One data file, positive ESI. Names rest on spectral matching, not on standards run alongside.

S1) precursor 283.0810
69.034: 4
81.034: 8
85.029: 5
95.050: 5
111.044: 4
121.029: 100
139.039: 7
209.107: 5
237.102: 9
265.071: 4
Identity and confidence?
Composition C13H15O7+; not identified further. Estimated probability 1.00. CE 27.5.
Annotated peaks: 265.071: C13H13O6+; 139.039: C7H7O3+; 121.029: C7H5O2+; 111.044: C6H7O2+; 95.050: C6H7O+; 85.029: C4H5O2+; 81.034: C5H5O+; 69.034: C4H5O+

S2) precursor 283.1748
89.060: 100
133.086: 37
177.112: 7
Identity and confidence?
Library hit: Hexaethylene glycol; C12H26O7; [M+H]+; O(CCOCCO)CCOCCOCCOCCO. Regioisomers cannot be ruled out by MS2. Class: Organic oxygen compounds > Organooxygen compounds. CE 27.5.
Annotated peaks: 177.112: C8H17O4+; 133.086: C6H13O3+; 89.060: C4H9O2+

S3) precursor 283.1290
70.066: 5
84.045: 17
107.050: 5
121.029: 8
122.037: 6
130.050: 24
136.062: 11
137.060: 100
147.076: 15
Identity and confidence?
Ion C13H19N2O5+, likely [M+H]+ of C13H18N2O5; structure open. Class: Carboxylic acids and derivatives. Estimated probability 0.97. CE 27.5.
Annotated peaks: 147.076: C5H11N2O3+; 137.060: C8H9O2+; 130.050: C5H8NO3+; 121.029: C7H5O2+; 107.050: C7H7O+; 84.045: C4H6NO+; 70.066: C4H8N+
Ranked candidates for C13H18N2O5 [M+H]+: COc1cc(CNC(CCC(N)=O)C(=O)O)ccc1O 13%; COc1cc(CNC(=O)CCC(N)C(=O)O)ccc1O (in silico) 6%; none of these 81%

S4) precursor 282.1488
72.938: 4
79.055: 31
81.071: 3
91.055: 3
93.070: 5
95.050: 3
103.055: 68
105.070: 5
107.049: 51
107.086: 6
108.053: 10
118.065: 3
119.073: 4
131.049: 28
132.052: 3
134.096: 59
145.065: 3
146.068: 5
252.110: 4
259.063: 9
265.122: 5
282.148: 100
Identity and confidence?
Composition C18H20NO2+; not identified further. Estimated probability 0.99. CE 27.5.
Annotated peaks: 282.148: C18H20NO2+ precursor; 265.122: C18H17O2+; 145.065: C10H9O+; 134.096: C9H12N+; 131.049: C9H7O+; 118.065: C8H8N+; 107.086: C8H11+; 107.049: C7H7O+; 105.070: C8H9+; 103.055: C8H7+; 95.050: C6H7O+; 93.070: C7H9+; 91.055: C7H7+; 81.071: C6H9+; 79.055: C6H7+

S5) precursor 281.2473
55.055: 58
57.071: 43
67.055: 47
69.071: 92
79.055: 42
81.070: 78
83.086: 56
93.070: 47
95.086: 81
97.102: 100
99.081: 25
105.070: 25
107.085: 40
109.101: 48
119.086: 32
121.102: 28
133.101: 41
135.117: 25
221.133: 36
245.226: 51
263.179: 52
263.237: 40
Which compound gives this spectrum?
Composition C18H33O2+; not identified further. Class: Fatty Acyls. Estimated probability 1.00. CE 27.5.
Annotated peaks: 263.237: C18H31O+; 245.226: C18H29+; 135.117: C10H15+; 133.101: C10H13+; 121.102: C9H13+; 119.086: C9H11+; 109.101: C8H13+; 107.085: C8H11+; 105.070: C8H9+; 99.081: C6H11O+; 97.102: C7H13+; 95.086: C7H11+; 93.070: C7H9+; 83.086: C6H11+; 81.070: C6H9+; 79.055: C6H7+; 69.071: C5H9+; 67.055: C5H7+; 57.071: C4H9+; 55.055: C4H7+

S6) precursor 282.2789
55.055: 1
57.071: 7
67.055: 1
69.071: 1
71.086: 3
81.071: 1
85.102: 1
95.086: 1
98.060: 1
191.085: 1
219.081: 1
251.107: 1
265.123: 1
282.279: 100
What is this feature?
Composition C18H36NO+; not identified further. Estimated probability 1.00. CE 27.5.
Annotated peaks: 282.279: C18H36NO+ precursor; 98.060: C5H8NO+; 95.086: C7H11+; 85.102: C6H13+; 81.071: C6H9+; 71.086: C5H11+; 69.071: C5H9+; 67.055: C5H7+; 57.071: C4H9+; 55.055: C4H7+

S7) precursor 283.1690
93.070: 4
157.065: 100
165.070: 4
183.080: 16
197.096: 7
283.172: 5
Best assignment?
Composition C19H23O2+; not identified further. Estimated probability 0.99. CE 27.5.
Annotated peaks: 283.172: C19H23O2+ precursor; 197.096: C14H13O+; 183.080: C13H11O+; 165.070: C13H9+; 157.065: C11H9O+; 93.070: C7H9+

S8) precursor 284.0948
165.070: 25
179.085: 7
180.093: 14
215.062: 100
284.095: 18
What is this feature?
Ion C16H15ClN3+, likely [M+H]+ of C16H14ClN3; structure open. Class: Benzene and substituted derivatives. Estimated probability 0.98. CE 27.5.
Annotated peaks: 284.095: C16H15ClN3+ precursor; 215.062: C14H12Cl+; 180.093: C14H12+•; 179.085: C14H11+; 165.070: C13H9+

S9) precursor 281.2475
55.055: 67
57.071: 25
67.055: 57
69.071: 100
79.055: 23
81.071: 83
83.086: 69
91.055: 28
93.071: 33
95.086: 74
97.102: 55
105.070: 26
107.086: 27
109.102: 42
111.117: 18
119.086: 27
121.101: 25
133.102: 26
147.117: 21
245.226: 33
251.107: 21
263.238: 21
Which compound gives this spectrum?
Composition C18H33O2+; not identified further. Class: Fatty Acyls. Estimated probability 1.00. CE 27.5.
Annotated peaks: 263.238: C18H31O+; 245.226: C18H29+; 147.117: C11H15+; 133.102: C10H13+; 121.101: C9H13+; 119.086: C9H11+; 111.117: C8H15+; 109.102: C8H13+; 107.086: C8H11+; 105.070: C8H9+; 97.102: C7H13+; 95.086: C7H11+; 93.071: C7H9+; 91.055: C7H7+; 83.086: C6H11+; 81.071: C6H9+; 79.055: C6H7+; 69.071: C5H9+; 67.055: C5H7+; 57.071: C4H9+; 55.055: C4H7+

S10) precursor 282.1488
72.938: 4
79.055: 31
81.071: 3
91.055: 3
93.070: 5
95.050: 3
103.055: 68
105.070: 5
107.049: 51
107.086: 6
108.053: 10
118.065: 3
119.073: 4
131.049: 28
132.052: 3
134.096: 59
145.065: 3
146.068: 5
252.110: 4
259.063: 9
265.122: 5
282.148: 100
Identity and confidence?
Composition C18H20NO2+; not identified further. Estimated probability 0.99. CE 27.5.
Annotated peaks: 282.148: C18H20NO2+ precursor; 265.122: C18H17O2+; 145.065: C10H9O+; 134.096: C9H12N+; 131.049: C9H7O+; 118.065: C8H8N+; 107.086: C8H11+; 107.049: C7H7O+; 105.070: C8H9+; 103.055: C8H7+; 95.050: C6H7O+; 93.070: C7H9+; 91.055: C7H7+; 81.071: C6H9+; 79.055: C6H7+

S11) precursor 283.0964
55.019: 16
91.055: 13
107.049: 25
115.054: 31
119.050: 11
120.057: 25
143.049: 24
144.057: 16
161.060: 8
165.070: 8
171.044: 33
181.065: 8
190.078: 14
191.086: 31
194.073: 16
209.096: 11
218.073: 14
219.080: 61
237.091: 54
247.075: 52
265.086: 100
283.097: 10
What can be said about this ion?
Composition C17H15O4+; not identified further. Estimated probability 1.00. CE 27.5.
Annotated peaks: 283.097: C17H15O4+ precursor; 265.086: C17H13O3+; 247.075: C17H11O2+; 237.091: C16H13O2+; 219.080: C16H11O+; 218.073: C16H10O+•; 209.096: C15H13O+; 194.073: C14H10O+•; 191.086: C15H11+; 190.078: C15H10+•; 181.065: C13H9O+; 171.044: C11H7O2+; 165.070: C13H9+; 161.060: C10H9O2+; 144.057: C10H8O+•; 143.049: C10H7O+; 120.057: C8H8O+•; 119.050: C8H7O+; 115.054: C9H7+; 107.049: C7H7O+; 91.055: C7H7+; 55.019: C3H3O+

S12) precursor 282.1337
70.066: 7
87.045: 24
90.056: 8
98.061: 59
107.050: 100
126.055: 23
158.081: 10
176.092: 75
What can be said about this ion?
Ion C14H20NO5+, likely [M+H]+ of C14H19NO5; structure open. Estimated probability 0.95. CE 27.5.
Annotated peaks: 176.092: C7H14NO4+; 158.081: C7H12NO3+; 126.055: C6H8NO2+; 107.050: C7H7O+; 98.061: C5H8NO+; 90.056: C3H8NO2+; 87.045: C4H7O2+; 70.066: C4H8N+

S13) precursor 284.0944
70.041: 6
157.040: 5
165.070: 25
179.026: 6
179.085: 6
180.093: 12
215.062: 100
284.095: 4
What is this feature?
Ion C16H15ClN3+, likely [M+H]+ of C16H14ClN3; structure open. Class: Benzene and substituted derivatives. Estimated probability 0.96. CE 27.5.
Annotated peaks: 284.095: C16H15ClN3+ precursor; 215.062: C14H12Cl+; 180.093: C14H12+•; 179.085: C14H11+; 165.070: C13H9+

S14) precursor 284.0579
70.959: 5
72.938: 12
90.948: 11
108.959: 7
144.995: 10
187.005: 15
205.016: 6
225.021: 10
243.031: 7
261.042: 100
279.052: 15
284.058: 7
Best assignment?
No annotation. CE 27.5.

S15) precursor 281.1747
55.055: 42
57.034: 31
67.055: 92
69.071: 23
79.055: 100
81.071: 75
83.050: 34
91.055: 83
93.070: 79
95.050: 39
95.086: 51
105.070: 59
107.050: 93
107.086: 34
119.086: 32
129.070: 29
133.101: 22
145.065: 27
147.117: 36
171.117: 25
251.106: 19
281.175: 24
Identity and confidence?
Composition C16H25O4+; not identified further. Estimated probability 1.00. CE 27.5.
Annotated peaks: 281.175: C16H25O4+ precursor; 171.117: C13H15+; 147.117: C11H15+; 145.065: C10H9O+; 133.101: C10H13+; 129.070: C10H9+; 119.086: C9H11+; 107.086: C8H11+; 107.050: C7H7O+; 105.070: C8H9+; 95.086: C7H11+; 95.050: C6H7O+; 93.070: C7H9+; 91.055: C7H7+; 83.050: C5H7O+; 81.071: C6H9+; 79.055: C6H7+; 69.071: C5H9+; 67.055: C5H7+; 57.034: C3H5O+; 55.055: C4H7+

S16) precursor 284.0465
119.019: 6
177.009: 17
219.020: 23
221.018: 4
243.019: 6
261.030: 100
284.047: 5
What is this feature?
No confident match or formula. CE 27.5.

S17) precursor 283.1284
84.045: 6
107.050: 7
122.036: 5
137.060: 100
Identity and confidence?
Ion C13H19N2O5+, likely [M+H]+ of C13H18N2O5; structure open. Class: Carboxylic acids and derivatives. Estimated probability 0.95. CE 27.5.
Annotated peaks: 137.060: C8H9O2+; 107.050: C7H7O+; 84.045: C4H6NO+
Ranked candidates for C13H18N2O5 [M+H]+: COc1cc(CNC(CCC(N)=O)C(=O)O)ccc1O 13%; COc1cc(CNC(=O)CCC(N)C(=O)O)ccc1O (in silico) 6%; none of these 81%

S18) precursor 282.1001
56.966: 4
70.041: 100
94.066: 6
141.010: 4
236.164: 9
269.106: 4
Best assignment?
Not annotated. CE 27.5.

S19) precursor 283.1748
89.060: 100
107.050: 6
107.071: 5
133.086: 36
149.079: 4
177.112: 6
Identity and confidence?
C12H26O7, seen as [M+H]+. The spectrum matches Hexaethylene glycol, OCCOCCOCCOCCOCCOCCO (MSI level 2). Compound class: Organic oxygen compounds / Organooxygen compounds. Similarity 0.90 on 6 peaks. CE 27.5.
Annotated peaks: 177.112: C8H17O4+; 133.086: C6H13O3+; 89.060: C4H9O2+

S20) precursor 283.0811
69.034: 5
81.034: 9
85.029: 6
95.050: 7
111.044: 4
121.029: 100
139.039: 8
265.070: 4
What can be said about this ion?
Composition C13H15O7+; not identified further. Estimated probability 1.00. CE 27.5.
Annotated peaks: 139.039: C7H7O3+; 121.029: C7H5O2+; 111.044: C6H7O2+; 95.050: C6H7O+; 85.029: C4H5O2+; 81.034: C5H5O+; 69.034: C4H5O+

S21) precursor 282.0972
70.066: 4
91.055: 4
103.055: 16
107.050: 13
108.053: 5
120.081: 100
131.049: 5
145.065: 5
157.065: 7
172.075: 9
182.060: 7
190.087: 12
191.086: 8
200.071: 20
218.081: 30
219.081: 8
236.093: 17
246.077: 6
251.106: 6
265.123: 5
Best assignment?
Ion C13H16NO6+, likely [M+H]+ of C13H15NO6; structure open. Class: Carboxylic acids and derivatives. Estimated probability 0.96. CE 27.5.
Annotated peaks: 246.077: C13H12NO4+; 236.093: C12H14NO4+; 218.081: C12H12NO3+; 200.071: C12H10NO2+; 190.087: C11H12NO2+; 182.060: C12H8NO+; 172.075: C11H10NO+; 157.065: C11H9O+; 145.065: C10H9O+; 131.049: C9H7O+; 120.081: C8H10N+; 107.050: C7H7O+; 103.055: C8H7+; 91.055: C7H7+; 70.066: C4H8N+
Ranked candidates for C13H15NO6 [M+H]+: O=C(O)CC(O)C(=O)NC(Cc1ccccc1)C(=O)O (in silico) 15%; O=C(CC(O)C(=O)O)NC(Cc1ccccc1)C(=O)O (in silico) 7%; none of these 78%

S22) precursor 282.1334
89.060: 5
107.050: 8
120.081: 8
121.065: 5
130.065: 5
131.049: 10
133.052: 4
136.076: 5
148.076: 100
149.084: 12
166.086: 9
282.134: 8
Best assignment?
Composition C14H20NO5+; not identified further. Estimated probability 0.98. CE 27.5.
Annotated peaks: 282.134: C14H20NO5+ precursor; 166.086: C9H12NO2+; 149.084: C9H11NO+•; 148.076: C9H10NO+; 136.076: C8H10NO+; 131.049: C9H7O+; 130.065: C9H8N+; 121.065: C8H9O+; 120.081: C8H10N+; 107.050: C7H7O+; 89.060: C4H9O2+

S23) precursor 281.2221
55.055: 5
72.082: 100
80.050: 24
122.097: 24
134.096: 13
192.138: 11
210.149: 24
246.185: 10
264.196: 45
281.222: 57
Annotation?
Composition C16H29N2O2+; not identified further. Estimated probability 0.99. CE 27.5.
Annotated peaks: 281.222: C16H29N2O2+ precursor; 264.196: C16H26NO2+; 246.185: C16H24NO+; 210.149: C12H20NO2+; 192.138: C12H18NO+; 134.096: C9H12N+; 122.097: C8H12N+; 80.050: C5H6N+; 72.082: C4H10N+; 55.055: C4H7+

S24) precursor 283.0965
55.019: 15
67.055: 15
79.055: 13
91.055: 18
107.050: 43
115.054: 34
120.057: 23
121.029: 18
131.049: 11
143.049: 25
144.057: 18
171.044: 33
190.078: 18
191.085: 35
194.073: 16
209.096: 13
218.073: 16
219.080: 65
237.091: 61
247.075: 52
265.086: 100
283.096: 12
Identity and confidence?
Composition C17H15O4+; not identified further. Estimated probability 1.00. CE 27.5.
Annotated peaks: 283.096: C17H15O4+ precursor; 265.086: C17H13O3+; 247.075: C17H11O2+; 237.091: C16H13O2+; 219.080: C16H11O+; 218.073: C16H10O+•; 209.096: C15H13O+; 194.073: C14H10O+•; 191.085: C15H11+; 190.078: C15H10+•; 171.044: C11H7O2+; 144.057: C10H8O+•; 143.049: C10H7O+; 131.049: C9H7O+; 121.029: C7H5O2+; 120.057: C8H8O+•; 115.054: C9H7+; 107.050: C7H7O+; 91.055: C7H7+; 79.055: C6H7+; 67.055: C5H7+; 55.019: C3H3O+

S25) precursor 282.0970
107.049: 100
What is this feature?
Best ion formula, uncertain: C13H16NO6+. Estimated probability 0.86. CE 27.5.
Annotated peaks: 107.049: C7H7O+

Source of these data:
Source given for the study: Cucurbita moschata
Instrument: Q Exactive
Project: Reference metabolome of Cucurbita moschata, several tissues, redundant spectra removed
